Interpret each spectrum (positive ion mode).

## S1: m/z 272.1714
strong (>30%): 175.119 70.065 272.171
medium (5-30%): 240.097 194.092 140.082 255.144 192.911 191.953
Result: C11H22N5O3+; most likely C11H21N5O3 as [M+H]+. No structure assigned. Elutes at 0.4 min.
Peak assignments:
  272.171 = C11H22N5O3+ (precursor)
  255.144 = C11H19N4O3+ (NH3 lost)
  194.092 = C9H12N3O2+ (C2H10N2O lost)
  175.119 = C6H15N4O2+ (C5H7NO lost)
  140.082 = C6H10N3O+
  70.065 = C4H8N+
Chance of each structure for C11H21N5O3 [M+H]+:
  Prolylarginine, N=C(N)NCCCC(NC(=O)C1CCCN1)C(=O)O 6%
  NC(N)=NCCCC(N)C(=O)N1CCCC1C(=O)O 5%
  none of these 89%

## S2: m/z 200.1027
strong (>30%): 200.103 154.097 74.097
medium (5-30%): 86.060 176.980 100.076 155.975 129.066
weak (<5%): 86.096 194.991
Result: Tentative composition C8H14N3O3+. Possibly formed in the source. Elutes at 0.5 min.
Peak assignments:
  200.103 = C8H14N3O3+ (precursor)
  154.097 = C7H12N3O+ (CH2O2 lost)
  129.066 = C5H9N2O2+ (C3H5NO lost)
  100.076 = C5H10NO+
  86.096 = C5H12N+
  86.060 = C4H8NO+
  74.097 = C4H12N+

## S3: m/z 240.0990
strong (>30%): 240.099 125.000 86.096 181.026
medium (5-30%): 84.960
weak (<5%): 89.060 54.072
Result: Ion formula C8H19NO5P+; adduct and structure open. Possibly formed in the source. Elutes at 6.3 min.
Peak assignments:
  240.099 = C8H19NO5P+ (precursor)
  181.026 = C5H10O5P+ (C3H9N lost)
  125.000 = C2H6O4P+
  89.060 = C4H9O2+
  86.096 = C5H12N+

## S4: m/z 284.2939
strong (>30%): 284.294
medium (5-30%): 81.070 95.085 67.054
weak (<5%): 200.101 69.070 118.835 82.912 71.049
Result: Ion formula C18H38NO+; adduct and structure open. Elutes at 6.8 min.
Peak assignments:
  284.294 = C18H38NO+ (precursor)
  95.085 = C7H11+
  81.070 = C6H9+
  71.049 = C4H7O+
  69.070 = C5H9+
  67.054 = C5H7+

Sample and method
Source: Mus musculus
Mass spectrometer: Q Exactive
Preparation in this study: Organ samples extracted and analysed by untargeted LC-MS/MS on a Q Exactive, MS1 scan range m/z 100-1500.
This injection: sex: female; material: brain
Dataset: ABX 3D Mouse Plates 22-28
Repository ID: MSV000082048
